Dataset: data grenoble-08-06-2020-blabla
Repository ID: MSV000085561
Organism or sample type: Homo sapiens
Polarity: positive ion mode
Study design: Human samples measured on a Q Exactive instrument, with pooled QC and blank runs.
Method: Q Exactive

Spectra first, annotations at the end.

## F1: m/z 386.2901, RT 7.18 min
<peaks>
- 55.055	6% = C4H7+
- 60.082	12% = C3H10N+
- 67.055	14% = C5H7+
- 69.071	3% = C5H9+
- 74.052	2%
- 81.071	17% = C6H9+
- 83.086	13% = C6H11+
- 85.029	20% = C4H5O2+
- 85.065	2%
- 93.070	2% = C7H9+
- 95.086	40% = C7H11+
- 97.102	4% = C7H13+
- 109.065	2% = C7H9O+
- 109.102	28% = C8H13+
- 123.117	6% = C9H15+
- 133.101	2% = C10H13+
- 144.102	5% = C7H14NO2+
- 145.050	2% = C6H9O4+
- 165.164	6% = C12H21+
- 183.174	7%
- 346.008	2%
- 355.078	2%
- 368.339	2%
- 386.289	100% = C21H40NO5+ precursor
</peaks>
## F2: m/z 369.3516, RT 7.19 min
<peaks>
- 55.055	6% = C4H7+
- 57.071	4% = C4H9+
- 67.055	8% = C5H7+
- 69.071	7% = C5H9+
- 71.086	5% = C5H11+
- 81.071	18% = C6H9+
- 83.086	8% = C6H11+
- 91.055	5% = C7H7+
- 93.070	8% = C7H9+
- 95.086	18% = C7H11+
- 97.102	5% = C7H13+
- 105.070	9% = C8H9+
- 107.086	8% = C8H11+
- 109.102	14% = C8H13+
- 119.086	9% = C9H11+
- 121.101	5% = C9H13+
- 123.117	4% = C9H15+
- 133.101	8% = C10H13+
- 135.117	12% = C10H15+
- 147.117	21% = C11H15+
- 149.132	6% = C11H17+
- 161.132	15% = C12H17+
- 175.148	5% = C13H19+
- 189.164	3% = C14H21+
- 215.179	4% = C16H23+
- 243.211	4%
- 259.242	3% = C19H31+
- 369.352	100% = C27H45+ precursor
</peaks>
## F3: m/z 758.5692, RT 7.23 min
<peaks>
- 60.082	8% = C3H10N+
- 71.074	4%
- 86.097	37% = C5H12N+
- 98.985	3%
- 104.107	2%
- 125.000	21% = C2H6O4P+
- 184.073	100% = C5H15NO4P+
- 758.568	62% = C42H81NO8P+ precursor
</peaks>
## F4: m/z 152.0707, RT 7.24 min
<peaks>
- 65.039	1%
- 70.943	1%
- 78.999	3%
- 82.066	1%
- 87.005	1%
- 88.005	30%
- 89.002	1%
- 92.050	2%
- 93.034	1%
- 97.010	24%
- 99.014	1%
- 100.015	4%
- 106.015	2%
- 110.060	88% = C6H8NO+
- 111.021	19%
- 111.044	3%
- 111.969	1%
- 115.964	6%
- 116.972	1%
- 120.026	2%
- 129.020	1%
- 133.975	4%
- 134.060	3%
- 138.980	2%
- 152.071	100% = C8H10NO2+ precursor
</peaks>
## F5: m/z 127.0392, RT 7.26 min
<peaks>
- 53.039	3% = C4H5+
- 54.061	1%
- 55.019	12% = C3H3O+
- 57.034	16% = C3H5O+
- 67.055	1%
- 67.929	3%
- 67.936	2%
- 69.045	2%
- 71.050	10% = C4H7O+
- 81.034	4% = C5H5O+
- 81.045	2%
- 81.070	4%
- 82.053	2%
- 82.066	2%
- 85.077	1%
- 93.875	1%
- 99.044	4% = C5H7O2+
- 109.029	2% = C6H5O2+
- 109.041	2%
- 109.048	2%
- 127.039	100% = C6H7O3+ precursor
</peaks>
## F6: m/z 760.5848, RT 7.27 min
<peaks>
- 60.082	9% = C3H10N+
- 71.074	4%
- 86.097	42% = C5H12N+
- 98.984	3%
- 104.107	3%
- 120.081	1%
- 125.000	25% = C2H6O4P+
- 184.073	100% = C5H15NO4P+
- 185.077	2%
- 760.583	60% = C42H83NO8P+ precursor
</peaks>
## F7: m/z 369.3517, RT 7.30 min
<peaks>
- 55.055	5% = C4H7+
- 57.071	5% = C4H9+
- 67.055	7% = C5H7+
- 69.071	9% = C5H9+
- 71.086	3% = C5H11+
- 79.055	4% = C6H7+
- 81.071	18% = C6H9+
- 83.086	9% = C6H11+
- 91.055	5% = C7H7+
- 93.070	7% = C7H9+
- 95.086	19% = C7H11+
- 97.102	4% = C7H13+
- 105.070	7% = C8H9+
- 107.086	8% = C8H11+
- 109.102	16% = C8H13+
- 119.086	8% = C9H11+
- 121.101	6% = C9H13+
- 123.117	7% = C9H15+
- 133.101	7% = C10H13+
- 135.117	12% = C10H15+
- 147.117	20% = C11H15+
- 149.133	5% = C11H17+
- 161.132	15% = C12H17+
- 175.148	7% = C13H19+
- 189.164	3% = C14H21+
- 203.180	3% = C15H23+
- 243.211	3% = C18H27+
- 369.351	100% = C27H45+ precursor
</peaks>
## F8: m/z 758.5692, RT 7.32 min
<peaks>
- 60.082	9% = C3H10N+
- 71.074	3%
- 86.097	37% = C5H12N+
- 98.985	2%
- 104.108	2%
- 125.000	22% = C2H6O4P+
- 184.073	100% = C5H15NO4P+
- 758.568	58% = C42H81NO8P+ precursor
</peaks>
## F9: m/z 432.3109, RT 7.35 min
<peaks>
- 55.055	4%
- 67.055	3%
- 76.040	14% = C2H6NO2+
- 81.070	8% = C6H9+
- 93.070	4% = C7H9+
- 95.086	7% = C7H11+
- 105.070	5% = C8H9+
- 107.086	8% = C8H11+
- 109.101	4% = C8H13+
- 119.086	6% = C9H11+
- 121.101	4% = C9H13+
- 131.086	4%
- 133.101	6% = C10H13+
- 135.117	5% = C10H15+
- 145.101	6% = C11H13+
- 147.117	6% = C11H15+
- 149.133	3% = C11H17+
- 158.081	4% = C7H12NO3+ (piece *C(C)CCC(=O)NCC(=O)O)
- 159.117	5% = C12H15+
- 161.132	5% = C12H17+
- 173.132	4% = C13H17+
- 175.148	5% = C13H19+
- 201.163	9%
- 215.180	4% = C16H23+
- 321.257	6%
- 339.268	9%
- 414.300	100%
- 432.310	27% = C26H42NO4+ precursor
</peaks>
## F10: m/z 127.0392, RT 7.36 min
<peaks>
- 51.995	1%
- 53.039	4% = C4H5+
- 55.019	9% = C3H3O+
- 57.034	16% = C3H5O+
- 71.050	12% = C4H7O+
- 81.034	3% = C5H5O+
- 81.045	4%
- 81.053	1%
- 81.070	2%
- 82.053	1%
- 82.066	1%
- 85.029	2% = C4H5O2+
- 85.066	1%
- 99.045	4% = C5H7O2+
- 109.029	2% = C6H5O2+
- 109.040	1%
- 109.047	2%
- 124.000	1%
- 127.039	100% = C6H7O3+ precursor
</peaks>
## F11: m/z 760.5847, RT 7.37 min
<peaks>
- 56.050	1%
- 60.082	9% = C3H10N+
- 70.066	3%
- 71.074	3%
- 84.082	2%
- 86.097	39% = C5H12N+
- 98.985	3%
- 104.108	3%
- 120.081	1%
- 125.000	22% = C2H6O4P+
- 129.102	1%
- 184.073	100% = C5H15NO4P+
- 185.077	2%
- 573.215	1%
- 574.216	4%
- 730.285	1%
- 752.683	1%
- 754.816	1%
- 756.801	1%
- 760.582	59% = C42H83NO8P+ precursor
</peaks>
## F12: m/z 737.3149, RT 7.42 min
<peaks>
- 51.013	2%
- 70.066	3%
- 70.996	5% = C3H3S+
- 84.081	5% = C5H10N+
- 86.097	2%
- 98.006	12% = C4H4NS+
- 105.071	1%
- 117.070	3%
- 120.081	5% = C8H10N+
- 126.037	8% = C6H8NS+
- 129.102	4%
- 138.037	3%
- 140.052	2%
- 156.048	100% = C7H10NOS+
- 184.074	2%
- 187.090	36% = C8H15N2OS+
- 197.074	3%
- 213.069	43%
- 241.135	2%
- 250.158	5%
- 284.143	12% = C13H22N3O2S+
- 312.137	43%
- 321.674	2%
- 426.184	12% = C26H24N3O3+
- 698.365	3%
- 714.125	2%
- 727.857	3%
- 737.313	49% = C37H49N6O6S2+ precursor
</peaks>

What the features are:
F1 (386.2901): [M+H]+ of CAR 14:1;O, C21H39NO5 (rule-based lipid annotation). The places of the oxygens and of any double bond are not determined.
F2 (369.3516): Ion formula C27H45+; adduct and structure open. Likely class: Steroids and steroid derivatives.
Structure candidates, most likely first: Cholestan-3-One, CC(C)CCCC(C)C1CCC2C3CCC4CC(=O)CCC4(C)C3CCC12C as [M+H-H2O]+ 0.18; 5-beta-cholestan-3-beta,6-beta-diol, CC(C)CCCC(C)C1CCC2C3CC(O)C4CC(O)CCC4(C)C3CCC12C as [M+H-2H2O]+ 0.07; 5beta-cholestane-3alpha,7alpha-diol, CC(C)CCCC(C)C1CCC2C3C(O)CC4CC(O)CCC4(C)C3CCC12C as [M+H-2H2O]+ 0.06; 5alpha-Hydroxycholesterol, CC(C)CCCC(C)C1CCC2C3CCC4(O)CC(O)CCC4(C)C3CCC12C as [M+H-2H2O]+ 0.06; CC(C)CCCC(C)C1CCC2C3CCC4CC(O)CC(O)C4(C)C3CCC12C as [M+H-2H2O]+ 0.05; something else 0.58
F3 (758.5692): Lipid: PC 34:2 (C42H80NO8P, [M+H]+). Only the total of carbons and double bonds is known.
F4 (152.0707): C8H9NO2, seen as [M+H]+; assigned to Acetaminophen, CC(=O)Nc1ccc(O)cc1.
Structure candidates for C8H9NO2 [M+H]+, most likely first: Acetaminophen, CC(=O)Nc1ccc(O)cc1 0.96; something else 0.04
F5 (127.0392): Ion formula C6H7O3+; adduct and structure open. Estimated probability 1.00.
F6 (760.5848): Level 3: PC 34:1 | C42H82NO8P | [M+H]+.
F7 (369.3517): Ion formula C27H45+; adduct and structure open. Likely class: Steroids and steroid derivatives. Estimated probability 1.00.
F8 (758.5692): [M+H]+ of PC 34:2, C42H80NO8P (rule-based lipid annotation). Sum composition; the individual chains are not resolved.
F9 (432.3109): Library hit: Glycoursodeoxycholic acid; C26H43NO5; [M+H-H2O]+; CC(CCC(=O)NCC(=O)O)C1CCC2C3C(O)CC4CC(O)CCC4(C)C3CCC12C. (Lipids and lipid-like molecules / Steroids and steroid derivatives)
F10 (127.0392): Ion formula C6H7O3+; adduct and structure open.
F11 (760.5847): PC 34:1, C42H82NO8P, [M+H]+; phosphatidylcholine by its class-specific fragments.
F12 (737.3149): C37H49N6O6S2+; most likely C37H48N6O6S2 as [M+H]+. No structure assigned. Likely class: Carboxylic acids and derivatives. Estimated probability 0.94.
Structure candidates for C37H48N6O6S2 [M+H]+, most likely first: Hydroxy Ritonavir, CC(C)C(NC(=O)N(C)Cc1csc(C(C)(C)O)n1)C(=O)NC(Cc1ccccc1)CC(O)C(Cc1ccccc1)NC(=O)OCc1cncs1 0.24; CC(CO)c1nc(CN(C)C(=O)NC(C(=O)NC(Cc2ccccc2)CC(O)C(Cc2ccccc2)NC(=O)OCc2cncs2)C(C)C)cs1 (in silico) 0.11; something else 0.65
